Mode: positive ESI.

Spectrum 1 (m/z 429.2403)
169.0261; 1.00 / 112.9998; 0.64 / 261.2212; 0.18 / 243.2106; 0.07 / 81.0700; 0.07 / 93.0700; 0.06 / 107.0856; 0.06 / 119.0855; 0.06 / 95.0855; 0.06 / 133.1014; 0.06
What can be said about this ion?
The ion is C22H38O6P+. Another ion of the same compound would help confirm this. Retention time: 5.0 min.
Annotated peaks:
- 81.0700 = C6H9+
- 93.0700 = C7H9+
- 95.0855 = C7H11+
- 107.0856 = C8H11+
- 112.9998 = CH6O4P+
- 119.0855 = C9H11+
- 133.1014 = C10H13+
- 169.0261 = C4H10O5P+
- 243.2106 = C18H27+
- 261.2212 = C18H29O+

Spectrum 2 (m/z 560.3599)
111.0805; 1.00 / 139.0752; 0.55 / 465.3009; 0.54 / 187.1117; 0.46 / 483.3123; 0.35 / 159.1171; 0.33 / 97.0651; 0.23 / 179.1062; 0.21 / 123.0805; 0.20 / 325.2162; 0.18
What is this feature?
C32H50NO7+; most likely C32H46O7 as [M+NH4]+. No structure assigned. Retention time: 5.0 min.
Possible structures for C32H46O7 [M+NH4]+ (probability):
- CC(=O)OC(C)(C)C=CC(=O)C(C)(O)C1C(O)CC2(C)C3CC=C4C(C=C(O)CC4(C)C)C3(C)C(=O)CC12C 0.21
- CC(=O)OC(C)(C)C=CC(=O)C(C)(O)C1C(O)CC2(C)C3CC=C4C(C=C(O)C(=O)C4(C)C)C3(C)CCC12C 0.15
- 16-deoxycucurbitacin B, CC(=O)OC(C)(C)C=CC(=O)C(C)(O)C1CCC2(C)C3CC=C4C(CC(O)C(=O)C4(C)C)C3(C)C(=O)CC12C 0.10
- not listed 0.54
Annotated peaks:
- 97.0651 = C6H9O+
- 111.0805 = C7H11O+
- 123.0805 = C8H11O+
- 139.0752 = C8H11O2+
- 159.1171 = C12H15+
- 179.1062 = C11H15O2+
- 187.1117 = C13H15O+
- 325.2162 = C22H29O2+
- 465.3009 = C30H41O4+
- 483.3123 = C30H43O5+

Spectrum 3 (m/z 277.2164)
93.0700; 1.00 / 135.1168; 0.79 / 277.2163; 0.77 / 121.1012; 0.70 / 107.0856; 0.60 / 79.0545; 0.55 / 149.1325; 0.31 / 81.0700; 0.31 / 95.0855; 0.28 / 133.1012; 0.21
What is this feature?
The ion is C18H29O2+. Retention time: 5.1 min.
Annotated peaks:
- 79.0545 = C6H7+
- 81.0700 = C6H9+
- 93.0700 = C7H9+
- 95.0855 = C7H11+
- 107.0856 = C8H11+
- 121.1012 = C9H13+
- 133.1012 = C10H13+
- 135.1168 = C10H15+
- 149.1325 = C11H17+
- 277.2163 = precursor

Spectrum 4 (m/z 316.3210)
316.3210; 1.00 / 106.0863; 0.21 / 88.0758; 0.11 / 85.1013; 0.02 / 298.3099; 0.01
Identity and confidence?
The ion is C19H42NO2+. Retention time: 5.1 min.
Annotated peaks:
- 85.1013 = C6H13+
- 298.3099 = C19H40NO+
- 316.3210 = precursor

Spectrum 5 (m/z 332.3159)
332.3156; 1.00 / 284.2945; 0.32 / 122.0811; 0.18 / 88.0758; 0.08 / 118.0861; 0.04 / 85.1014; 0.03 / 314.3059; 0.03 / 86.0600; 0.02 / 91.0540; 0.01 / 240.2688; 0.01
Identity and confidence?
Ion formula probably C19H42NO3+. Retention time: 5.1 min.
Annotated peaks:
- 85.1014 = C6H13+
- 86.0600 = C4H8NO+
- 88.0758 = C4H10NO+
- 91.0540 = C7H7+
- 118.0861 = C5H12NO2+
- 122.0811 = C4H12NO3+
- 284.2945 = C18H38NO+
- 314.3059 = C19H40NO2+
- 332.3156 = precursor

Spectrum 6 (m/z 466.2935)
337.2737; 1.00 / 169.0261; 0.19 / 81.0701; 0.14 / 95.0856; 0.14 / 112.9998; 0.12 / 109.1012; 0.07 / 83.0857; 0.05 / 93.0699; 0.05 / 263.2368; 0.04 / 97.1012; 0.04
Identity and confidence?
The ion is C22H45NO7P+. Class: Glycerophospholipids. Retention time: 5.1 min.
Annotated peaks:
- 81.0701 = C6H9+
- 83.0857 = C6H11+
- 93.0699 = C7H9+
- 95.0856 = C7H11+
- 109.1012 = C8H13+
- 112.9998 = CH6O4P+
- 169.0261 = C4H10O5P+
- 263.2368 = C18H31O+
- 337.2737 = C21H37O3+

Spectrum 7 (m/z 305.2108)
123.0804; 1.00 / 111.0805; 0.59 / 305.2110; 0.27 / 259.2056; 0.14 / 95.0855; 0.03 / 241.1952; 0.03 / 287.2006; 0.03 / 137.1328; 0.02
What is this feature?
The ion is C19H29O3+. Retention time: 5.2 min.
Annotated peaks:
- 111.0805 = C7H11O+
- 123.0804 = C8H11O+
- 259.2056 = C18H27O+
- 305.2110 = precursor

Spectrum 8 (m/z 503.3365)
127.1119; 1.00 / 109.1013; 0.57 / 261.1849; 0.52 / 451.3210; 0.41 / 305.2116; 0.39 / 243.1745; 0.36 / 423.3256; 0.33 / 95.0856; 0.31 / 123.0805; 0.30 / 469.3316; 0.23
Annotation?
The ion is C30H47O6+. Retention time: 5.2 min.
Annotated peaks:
- 95.0856 = C7H11+
- 109.1013 = C8H13+
- 123.0805 = C8H11O+
- 127.1119 = C8H15O+
- 243.1745 = C17H23O+
- 261.1849 = C17H25O2+
- 305.2116 = C19H29O3+
- 423.3256 = C29H43O2+

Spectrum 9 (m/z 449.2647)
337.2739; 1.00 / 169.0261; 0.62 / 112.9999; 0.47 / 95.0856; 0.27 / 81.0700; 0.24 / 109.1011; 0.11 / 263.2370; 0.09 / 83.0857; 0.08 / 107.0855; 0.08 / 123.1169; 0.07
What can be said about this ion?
C22H42O7P+; most likely C22H41O7P as [M+H]+. No structure assigned. Retention time: 5.2 min.
Possible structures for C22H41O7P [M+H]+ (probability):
- CCCCCC=CCC=CCCCCCCCC(=O)OCC(O)COP(=O)(O)OC 0.44
- CCCCCC=CCC=CCCCCCCCC(=O)OC(CO)COP(=O)(O)OC (in silico) 0.05
- not listed 0.51
Annotated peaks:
- 81.0700 = C6H9+
- 83.0857 = C6H11+
- 95.0856 = C7H11+
- 107.0855 = C8H11+
- 109.1011 = C8H13+
- 112.9999 = CH6O4P+
- 123.1169 = C9H15+
- 169.0261 = C4H10O5P+
- 263.2370 = C18H31O+
- 337.2739 = C21H37O3+

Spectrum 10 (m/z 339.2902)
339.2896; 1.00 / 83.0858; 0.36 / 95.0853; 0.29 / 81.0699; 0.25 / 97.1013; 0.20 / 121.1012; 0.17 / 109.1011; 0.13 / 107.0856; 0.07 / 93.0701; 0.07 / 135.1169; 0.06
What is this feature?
The ion is C21H39O3+. Possibly formed in the source. Retention time: 5.4 min.
Annotated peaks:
- 81.0699 = C6H9+
- 83.0858 = C6H11+
- 93.0701 = C7H9+
- 95.0853 = C7H11+
- 97.1013 = C7H13+
- 107.0856 = C8H11+
- 109.1011 = C8H13+
- 121.1012 = C9H13+
- 135.1169 = C10H15+
- 339.2896 = precursor

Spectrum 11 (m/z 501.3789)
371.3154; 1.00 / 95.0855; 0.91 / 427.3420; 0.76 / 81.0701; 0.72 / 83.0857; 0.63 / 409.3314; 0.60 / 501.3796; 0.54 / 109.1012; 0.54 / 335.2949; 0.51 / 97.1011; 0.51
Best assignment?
Formula C28H52O7 ([M+H]+), rings plus double bonds: 3. No structure assigned. Retention time: 5.4 min.
Annotated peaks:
- 81.0701 = C6H9+
- 83.0857 = C6H11+
- 95.0855 = C7H11+
- 97.1011 = C7H13+
- 109.1012 = C8H13+
- 335.2949 = C22H39O2+
- 371.3154 = C22H43O4+
- 409.3314 = C25H45O4+
- 427.3420 = C25H47O5+
- 501.3796 = precursor

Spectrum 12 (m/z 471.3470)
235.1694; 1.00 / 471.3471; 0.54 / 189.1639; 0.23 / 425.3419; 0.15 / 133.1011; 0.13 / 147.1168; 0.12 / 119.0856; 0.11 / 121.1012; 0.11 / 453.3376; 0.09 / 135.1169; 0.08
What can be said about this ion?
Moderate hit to enoxolone, CC1(C(=O)O)CCC2(C)CCC3(C)C(=CC(=O)C4C5(C)CCC(O)C(C)(C)C5CCC43C)C2C1; C30H46O4 as [M+H]+. The formula is firmer than the structure. Ambiguous: CC1(C(=O)O)CCC2(C)CCC3(C)C(=C2C1)CC(=O)C1C2(C)CCC(O)C(C)(C)C2CCC13C fits too. Retention time: 5.4 min.
Annotated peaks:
- 119.0856 = C9H11+
- 121.1012 = C9H13+
- 133.1011 = C10H13+
- 135.1169 = C10H15+
- 147.1168 = C11H15+
- 189.1639 = C14H21+
- 235.1694 = C15H23O2+
- 425.3419 = C29H45O2+
- 453.3376 = C30H45O3+
- 471.3471 = precursor

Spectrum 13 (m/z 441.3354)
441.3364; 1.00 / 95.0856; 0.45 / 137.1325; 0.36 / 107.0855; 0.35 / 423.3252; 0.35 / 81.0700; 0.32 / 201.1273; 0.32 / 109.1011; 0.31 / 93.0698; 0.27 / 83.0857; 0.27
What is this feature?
The ion is C29H45O3+. Retention time: 5.4 min.
Annotated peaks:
- 81.0700 = C6H9+
- 83.0857 = C6H11+
- 93.0698 = C7H9+
- 95.0856 = C7H11+
- 107.0855 = C8H11+
- 109.1011 = C8H13+
- 137.1325 = C10H17+
- 201.1273 = C14H17O+
- 423.3252 = C29H43O2+
- 441.3364 = precursor

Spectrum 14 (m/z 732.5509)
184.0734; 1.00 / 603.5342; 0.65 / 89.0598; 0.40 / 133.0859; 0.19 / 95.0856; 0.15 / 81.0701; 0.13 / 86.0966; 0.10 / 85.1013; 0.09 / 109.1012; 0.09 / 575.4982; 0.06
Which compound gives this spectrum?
The ion is best explained as C40H79NO8P+. Retention time: 5.4 min.
Annotated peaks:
- 81.0701 = C6H9+
- 85.1013 = C6H13+
- 86.0966 = C5H12N+
- 95.0856 = C7H11+
- 109.1012 = C8H13+
- 184.0734 = C5H15NO4P+
- 603.5342 = C39H71O4+

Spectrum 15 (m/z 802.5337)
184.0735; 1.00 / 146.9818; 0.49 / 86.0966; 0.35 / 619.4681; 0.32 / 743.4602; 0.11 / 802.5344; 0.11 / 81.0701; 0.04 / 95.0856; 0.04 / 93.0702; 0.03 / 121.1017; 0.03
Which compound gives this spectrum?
The ion is C44H78NNaO8P+. Retention time: 5.5 min.
Annotated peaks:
- 81.0701 = C6H9+
- 86.0966 = C5H12N+
- 95.0856 = C7H11+
- 146.9818 = C2H5NaO4P+
- 743.4602 = C41H69NaO8P+
- 802.5344 = precursor

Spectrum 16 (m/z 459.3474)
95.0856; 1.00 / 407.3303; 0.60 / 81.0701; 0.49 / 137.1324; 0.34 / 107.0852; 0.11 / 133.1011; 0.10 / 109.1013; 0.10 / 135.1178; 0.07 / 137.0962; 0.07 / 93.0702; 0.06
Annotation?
The ion is C29H47O4+. Retention time: 5.5 min.
Annotated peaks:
- 81.0701 = C6H9+
- 93.0702 = C7H9+
- 95.0856 = C7H11+
- 107.0852 = C8H11+
- 109.1013 = C8H13+
- 133.1011 = C10H13+
- 135.1178 = C10H15+
- 137.0962 = C9H13O+
- 137.1324 = C10H17+

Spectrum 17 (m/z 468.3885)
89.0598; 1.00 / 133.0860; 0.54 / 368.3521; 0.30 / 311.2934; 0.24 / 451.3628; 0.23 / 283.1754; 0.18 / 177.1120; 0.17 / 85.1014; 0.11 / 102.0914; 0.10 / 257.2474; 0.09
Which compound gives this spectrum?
The ion is C24H54NO7+. Retention time: 5.5 min.
Annotated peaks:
- 85.1014 = C6H13+
- 257.2474 = C16H33O2+
- 283.1754 = C12H27O7+
- 368.3521 = C23H46NO2+
- 451.3628 = C24H51O7+

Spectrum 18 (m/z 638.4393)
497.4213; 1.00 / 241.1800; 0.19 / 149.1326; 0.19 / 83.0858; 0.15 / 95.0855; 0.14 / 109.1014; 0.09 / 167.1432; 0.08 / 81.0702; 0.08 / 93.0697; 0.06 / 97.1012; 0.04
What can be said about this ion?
The ion is C32H65NO9P+. Retention time: 5.5 min.
Annotated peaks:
- 81.0702 = C6H9+
- 83.0858 = C6H11+
- 93.0697 = C7H9+
- 95.0855 = C7H11+
- 97.1012 = C7H13+
- 109.1014 = C8H13+
- 149.1326 = C11H17+
- 167.1432 = C11H19O+
- 241.1800 = C14H25O3+
- 497.4213 = C30H57O5+

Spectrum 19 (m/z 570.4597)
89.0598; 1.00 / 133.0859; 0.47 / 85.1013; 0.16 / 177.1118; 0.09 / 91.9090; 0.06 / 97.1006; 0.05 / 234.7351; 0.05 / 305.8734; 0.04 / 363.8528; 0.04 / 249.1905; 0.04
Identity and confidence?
C29H64NO9+; most likely C29H60O9 as [M+NH4]+. No structure assigned. Retention time: 5.6 min.
Possible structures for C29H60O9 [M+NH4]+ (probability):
- CCCCCCCCCCCC(C)OCCOCCOCCOCCOCCOCCOCCOCCO 0.26
- CCCCCCCCCCCCCOCCOCCOCCOCCOCCOCCOCCOCCO 0.14
- CCCCCCCCCCC(CC)OCCOCCOCCOCCOCCOCCOCCOCCO (in silico) 0.04
- CCCCCCC(CCCCCC)OCCOCCOCCOCCOCCOCCOCCOCCO (in silico) 0.03
- not listed 0.53
Annotated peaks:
- 85.1013 = C6H13+
- 89.0598 = C4H9O2+
- 97.1006 = C7H13+
- 133.0859 = C6H13O3+
- 177.1118 = C8H17O4+

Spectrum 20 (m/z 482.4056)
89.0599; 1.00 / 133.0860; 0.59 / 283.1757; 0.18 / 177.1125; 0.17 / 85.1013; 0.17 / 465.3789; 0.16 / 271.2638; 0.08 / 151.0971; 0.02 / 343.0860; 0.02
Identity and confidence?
C25H56NO7+; most likely C25H52O7 as [M+NH4]+. No structure assigned. Retention time: 5.6 min.
Possible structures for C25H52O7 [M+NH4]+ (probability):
- CCCCCCCCCCCCCOCCOCCOCCOCCOCCOCCO 0.28
- CCCCCCCCCCCC(C)OCCOCCOCCOCCOCCOCCO (in silico) 0.06
- not listed 0.66
Annotated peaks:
- 85.1013 = C6H13+
- 283.1757 = C12H27O7+
- 465.3789 = C25H53O7+

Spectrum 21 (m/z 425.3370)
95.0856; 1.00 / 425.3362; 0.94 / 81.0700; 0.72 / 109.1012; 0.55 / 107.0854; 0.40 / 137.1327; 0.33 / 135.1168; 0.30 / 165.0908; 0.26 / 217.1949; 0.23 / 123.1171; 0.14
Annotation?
C24H45N2O4+ fits the precursor and fragments; [M+H]+ of C24H44N2O4. Structure not assigned. Retention time: 5.7 min.
Annotated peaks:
- 81.0700 = C6H9+
- 95.0856 = C7H11+
- 107.0854 = C8H11+
- 109.1012 = C8H13+
- 123.1171 = C9H15+
- 135.1168 = C10H15+
- 137.1327 = C10H17+
- 165.0908 = C10H13O2+
- 217.1949 = C16H25+
- 425.3362 = precursor

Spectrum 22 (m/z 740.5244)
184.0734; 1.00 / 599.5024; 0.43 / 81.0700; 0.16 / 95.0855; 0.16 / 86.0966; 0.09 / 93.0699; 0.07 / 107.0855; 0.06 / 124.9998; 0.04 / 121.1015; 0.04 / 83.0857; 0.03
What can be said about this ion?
The ion is C41H75NO8P+. Retention time: 5.7 min.
Annotated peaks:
- 81.0700 = C6H9+
- 86.0966 = C5H12N+
- 93.0699 = C7H9+
- 95.0855 = C7H11+
- 107.0855 = C8H11+
- 184.0734 = C5H15NO4P+
- 599.5024 = C39H67O4+

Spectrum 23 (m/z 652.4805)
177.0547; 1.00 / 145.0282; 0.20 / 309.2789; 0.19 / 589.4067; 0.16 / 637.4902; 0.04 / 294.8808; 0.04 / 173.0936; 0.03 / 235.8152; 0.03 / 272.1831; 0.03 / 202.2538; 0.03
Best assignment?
C37H66NO8+; most likely C37H62O8 as [M+NH4]+. No structure assigned. Retention time: 5.8 min.
Possible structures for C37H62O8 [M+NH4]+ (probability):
- COc1cc(C=CC(=O)OCCCCCCCCCCCCCCCCCCCCCCCC(=O)OCC(O)CO)ccc1O 0.48
- not listed 0.52
Annotated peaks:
- 145.0282 = C9H5O2+
- 177.0547 = C10H9O3+
- 309.2789 = C20H37O2+
- 589.4067 = C35H57O7+

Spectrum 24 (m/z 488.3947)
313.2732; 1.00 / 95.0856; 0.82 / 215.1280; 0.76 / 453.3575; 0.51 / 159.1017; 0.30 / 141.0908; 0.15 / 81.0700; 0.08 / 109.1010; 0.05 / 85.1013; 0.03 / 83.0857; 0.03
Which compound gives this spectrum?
The ion is C27H54NO6+. Retention time: 5.9 min.
Annotated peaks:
- 81.0700 = C6H9+
- 95.0856 = C7H11+
- 109.1010 = C8H13+
- 141.0908 = C8H13O2+
- 159.1017 = C8H15O3+
- 215.1280 = C11H19O4+
- 313.2732 = C19H37O3+
- 453.3575 = C27H49O5+

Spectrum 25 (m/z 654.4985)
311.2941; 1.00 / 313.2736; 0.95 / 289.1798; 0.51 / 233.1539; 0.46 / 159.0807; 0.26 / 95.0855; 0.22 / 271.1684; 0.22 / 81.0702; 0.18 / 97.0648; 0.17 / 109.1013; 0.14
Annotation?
C37H68NO8+; most likely C37H64O8 as [M+NH4]+. No structure assigned. Retention time: 5.9 min.
Annotated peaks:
- 81.0702 = C6H9+
- 95.0855 = C7H11+
- 97.0648 = C6H9O+
- 109.1013 = C8H13+
- 159.0807 = C11H11O+
- 233.1539 = C15H21O2+
- 271.1684 = C18H23O2+
- 289.1798 = C18H25O3+
- 311.2941 = C20H39O2+
- 313.2736 = C19H37O3+

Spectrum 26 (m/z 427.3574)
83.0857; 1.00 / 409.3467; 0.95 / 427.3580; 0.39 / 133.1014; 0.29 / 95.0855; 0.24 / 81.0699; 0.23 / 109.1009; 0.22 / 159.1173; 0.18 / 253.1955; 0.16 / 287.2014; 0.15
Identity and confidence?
C29H47O2+; most likely C29H46O2 as [M+H]+. No structure assigned. Retention time: 6.0 min.
Possible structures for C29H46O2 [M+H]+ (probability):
- 7-Oxostigmasterol, CCC(C=CC(C)C1CCC2C3C(=O)C=C4CC(O)CCC4(C)C3CCC12C)C(C)C 0.16
- 6-Hydroxystigmasta-4,22-dien-3-one, CCC(C=CC(C)C1CCC2C3CC(O)C4=CC(=O)CCC4(C)C3CCC12C)C(C)C 0.13
- CCC(C=CC(C)C1CCC2C3CC(=O)C4CC5OC5CC4(C)C3CCC12C)C(C)C 0.10
- not listed 0.61
Annotated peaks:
- 81.0699 = C6H9+
- 83.0857 = C6H11+
- 95.0855 = C7H11+
- 109.1009 = C8H13+
- 133.1014 = C10H13+
- 159.1173 = C12H15+
- 253.1955 = C19H25+
- 287.2014 = C19H27O2+
- 409.3467 = C29H45O+
- 427.3580 = precursor

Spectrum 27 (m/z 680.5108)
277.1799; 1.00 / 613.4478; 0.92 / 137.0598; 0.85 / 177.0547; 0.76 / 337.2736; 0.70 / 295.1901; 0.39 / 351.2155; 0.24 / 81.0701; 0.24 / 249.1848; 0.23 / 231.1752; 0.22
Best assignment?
C39H70NO8+; most likely C39H66O8 as [M+NH4]+. No structure assigned. Retention time: 6.0 min.
Annotated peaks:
- 81.0701 = C6H9+
- 137.0598 = C8H9O2+
- 177.0547 = C10H9O3+
- 231.1752 = C16H23O+
- 249.1848 = C16H25O2+
- 277.1799 = C17H25O3+
- 295.1901 = C17H27O4+
- 337.2736 = C21H37O3+
- 351.2155 = C20H31O5+
- 613.4478 = C38H61O6+

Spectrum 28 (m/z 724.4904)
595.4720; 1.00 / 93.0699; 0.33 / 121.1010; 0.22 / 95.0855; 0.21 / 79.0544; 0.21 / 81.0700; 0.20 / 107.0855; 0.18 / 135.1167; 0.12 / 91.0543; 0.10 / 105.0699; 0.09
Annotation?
The ion is C38H72NNaO8P+. Another ion of the same compound would help confirm this. Retention time: 6.1 min.
Annotated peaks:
- 79.0544 = C6H7+
- 81.0700 = C6H9+
- 91.0543 = C7H7+
- 93.0699 = C7H9+
- 95.0855 = C7H11+
- 105.0699 = C8H9+
- 107.0855 = C8H11+
- 121.1010 = C9H13+
- 135.1167 = C10H15+

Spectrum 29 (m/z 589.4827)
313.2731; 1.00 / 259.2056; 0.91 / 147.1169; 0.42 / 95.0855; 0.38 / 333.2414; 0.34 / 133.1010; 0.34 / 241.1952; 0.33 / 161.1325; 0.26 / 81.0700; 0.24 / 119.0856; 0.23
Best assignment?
C37H65O5+; most likely C37H64O5 as [M+H]+. No structure assigned. Retention time: 6.4 min.
Annotated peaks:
- 81.0700 = C6H9+
- 95.0855 = C7H11+
- 119.0856 = C9H11+
- 133.1010 = C10H13+
- 147.1169 = C11H15+
- 161.1325 = C12H17+
- 241.1952 = C18H25+
- 259.2056 = C18H27O+
- 313.2731 = C19H37O3+
- 333.2414 = C21H33O3+

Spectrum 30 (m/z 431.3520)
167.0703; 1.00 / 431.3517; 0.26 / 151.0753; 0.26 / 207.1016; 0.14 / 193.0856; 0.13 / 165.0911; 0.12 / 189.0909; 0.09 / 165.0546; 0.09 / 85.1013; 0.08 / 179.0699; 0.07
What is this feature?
The ion is C28H47O3+. Retention time: 6.5 min.
Annotated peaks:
- 85.1013 = C6H13+
- 151.0753 = C9H11O2+
- 165.0546 = C9H9O3+
- 165.0911 = C10H13O2+
- 167.0703 = C9H11O3+
- 179.0699 = C10H11O3+
- 189.0909 = C12H13O2+
- 193.0856 = C11H13O3+
- 207.1016 = C12H15O3+
- 431.3517 = precursor

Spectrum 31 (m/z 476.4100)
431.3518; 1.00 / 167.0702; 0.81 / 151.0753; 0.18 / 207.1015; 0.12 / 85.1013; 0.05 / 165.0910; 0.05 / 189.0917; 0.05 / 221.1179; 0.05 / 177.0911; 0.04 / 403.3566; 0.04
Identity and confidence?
Formula C30H53NO3 ([M+H]+), rings plus double bonds: 5. No structure assigned. Retention time: 6.5 min.
Annotated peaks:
- 85.1013 = C6H13+
- 151.0753 = C9H11O2+
- 165.0910 = C10H13O2+
- 167.0702 = C9H11O3+
- 177.0911 = C11H13O2+
- 189.0917 = C12H13O2+
- 207.1015 = C12H15O3+
- 221.1179 = C13H17O3+
- 403.3566 = C27H47O2+
- 431.3518 = C28H47O3+

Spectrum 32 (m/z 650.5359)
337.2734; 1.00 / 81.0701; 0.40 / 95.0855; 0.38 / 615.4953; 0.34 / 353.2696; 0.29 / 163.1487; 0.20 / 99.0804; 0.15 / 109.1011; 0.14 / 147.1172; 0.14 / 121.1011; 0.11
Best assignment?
C39H72NO6+; most likely C39H68O6 as [M+NH4]+. No structure assigned. Class: Glycerolipids. Retention time: 6.6 min.
Annotated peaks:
- 81.0701 = C6H9+
- 95.0855 = C7H11+
- 99.0804 = C6H11O+
- 109.1011 = C8H13+
- 121.1011 = C9H13+
- 147.1172 = C11H15+
- 163.1487 = C12H19+
- 337.2734 = C21H37O3+
- 353.2696 = C21H37O4+
- 615.4953 = C39H67O5+

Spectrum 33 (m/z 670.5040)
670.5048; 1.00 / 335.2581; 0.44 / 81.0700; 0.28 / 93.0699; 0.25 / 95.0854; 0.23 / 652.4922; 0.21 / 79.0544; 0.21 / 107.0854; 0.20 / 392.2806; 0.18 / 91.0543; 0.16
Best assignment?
Level 4: C41H68NO6+. Retention time: 6.6 min.
Annotated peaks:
- 79.0544 = C6H7+
- 81.0700 = C6H9+
- 91.0543 = C7H7+
- 93.0699 = C7H9+
- 95.0854 = C7H11+
- 107.0854 = C8H11+
- 335.2581 = C21H35O3+
- 392.2806 = C23H38NO4+
- 652.4922 = C41H66NO5+
- 670.5048 = precursor

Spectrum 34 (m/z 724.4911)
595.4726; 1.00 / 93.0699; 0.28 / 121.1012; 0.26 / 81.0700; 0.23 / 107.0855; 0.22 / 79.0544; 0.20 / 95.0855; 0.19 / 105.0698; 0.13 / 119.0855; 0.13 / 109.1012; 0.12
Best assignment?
The ion is C38H72NNaO8P+. Another ion of the same compound would help confirm this. Retention time: 6.6 min.
Annotated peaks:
- 79.0544 = C6H7+
- 81.0700 = C6H9+
- 93.0699 = C7H9+
- 95.0855 = C7H11+
- 105.0698 = C8H9+
- 107.0855 = C8H11+
- 109.1012 = C8H13+
- 119.0855 = C9H11+
- 121.1012 = C9H13+

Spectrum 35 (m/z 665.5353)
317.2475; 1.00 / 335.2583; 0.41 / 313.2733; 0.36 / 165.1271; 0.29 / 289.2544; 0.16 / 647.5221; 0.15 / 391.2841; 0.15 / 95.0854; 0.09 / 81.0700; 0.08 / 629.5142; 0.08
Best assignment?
Ion formula probably C40H73O7+. Retention time: 6.6 min.
Annotated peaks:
- 81.0700 = C6H9+
- 95.0854 = C7H11+
- 165.1271 = C11H17O+
- 313.2733 = C19H37O3+
- 317.2475 = C21H33O2+
- 335.2583 = C21H35O3+
- 391.2841 = C24H39O4+
- 629.5142 = C40H69O5+
- 647.5221 = C40H71O6+

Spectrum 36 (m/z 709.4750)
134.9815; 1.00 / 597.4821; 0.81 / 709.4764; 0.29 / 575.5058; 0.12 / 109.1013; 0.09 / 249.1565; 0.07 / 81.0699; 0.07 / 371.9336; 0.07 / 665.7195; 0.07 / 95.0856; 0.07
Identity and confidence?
C38H71NaO8P+; most likely C38H71O8P as [M+Na]+. No structure assigned. Retention time: 6.8 min.
Possible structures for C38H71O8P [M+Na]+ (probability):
- CCCCCC=CCC=CCCCCCCCC(=O)OC(COC(=O)CCCCCCCCCCCCCCC)COP(=O)(O)OC 0.30
- CCCCCC=CCC=CCCCCCCCC(=O)OCC(COP(=O)(O)OC)OC(=O)CCCCCCCCCCCCCCC (in silico) 0.05
- CCCCCCC=CCC=CCCCCCCCC(=O)OC(COC(=O)CCCCCCCCCCCCCC)COP(=O)(O)OC 0.04
- CCCCCC=CCC=CCCCCCCCCCC(=O)OC(COC(=O)CCCCCCCCCCCCC)COP(=O)(O)OC 0.03
- not listed 0.58
Annotated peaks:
- 81.0699 = C6H9+
- 95.0856 = C7H11+
- 109.1013 = C8H13+
- 134.9815 = CH5NaO4P+
- 575.5058 = C37H67O4+
- 597.4821 = C37H66NaO4+
- 709.4764 = precursor

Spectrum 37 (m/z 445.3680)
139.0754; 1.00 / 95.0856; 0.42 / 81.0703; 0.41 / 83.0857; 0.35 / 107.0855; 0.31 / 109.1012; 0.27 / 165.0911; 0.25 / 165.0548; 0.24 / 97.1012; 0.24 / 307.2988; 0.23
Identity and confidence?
The ion is C29H49O3+. Retention time: 7.0 min.
Annotated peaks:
- 81.0703 = C6H9+
- 83.0857 = C6H11+
- 95.0856 = C7H11+
- 97.1012 = C7H13+
- 107.0855 = C8H11+
- 109.1012 = C8H13+
- 139.0754 = C8H11O2+
- 165.0548 = C9H9O3+
- 165.0911 = C10H13O2+
- 307.2988 = C21H39O+

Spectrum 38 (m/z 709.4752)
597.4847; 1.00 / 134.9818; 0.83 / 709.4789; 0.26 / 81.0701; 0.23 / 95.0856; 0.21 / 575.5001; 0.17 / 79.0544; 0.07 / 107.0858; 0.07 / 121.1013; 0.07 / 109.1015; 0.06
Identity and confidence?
C38H71NaO8P+; most likely C38H71O8P as [M+Na]+. No structure assigned. Retention time: 7.7 min.
Possible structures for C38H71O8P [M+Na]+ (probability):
- CCCCCC=CCC=CCCCCCCCC(=O)OC(COC(=O)CCCCCCCCCCCCCCC)COP(=O)(O)OC 0.30
- CCCCCC=CCC=CCCCCCCCC(=O)OCC(COP(=O)(O)OC)OC(=O)CCCCCCCCCCCCCCC (in silico) 0.05
- CCCCCCC=CCC=CCCCCCCCC(=O)OC(COC(=O)CCCCCCCCCCCCCC)COP(=O)(O)OC 0.04
- CCCCCC=CCC=CCCCCCCCCCC(=O)OC(COC(=O)CCCCCCCCCCCCC)COP(=O)(O)OC 0.03
- not listed 0.58
Annotated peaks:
- 79.0544 = C6H7+
- 81.0701 = C6H9+
- 95.0856 = C7H11+
- 107.0858 = C8H11+
- 109.1015 = C8H13+
- 121.1013 = C9H13+
- 134.9818 = CH5NaO4P+
- 575.5001 = C35H68NaO4+
- 709.4789 = precursor

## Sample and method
Species: Cucumis melo and Bacillus subtilis
MS platform: Q Exactive
Preparation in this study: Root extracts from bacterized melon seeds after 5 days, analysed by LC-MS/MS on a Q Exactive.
Sample: material: seed root; strain: FZB42; time: 5 days; setting: root position: inicio
Study: Bacterized roots 3
MassIVE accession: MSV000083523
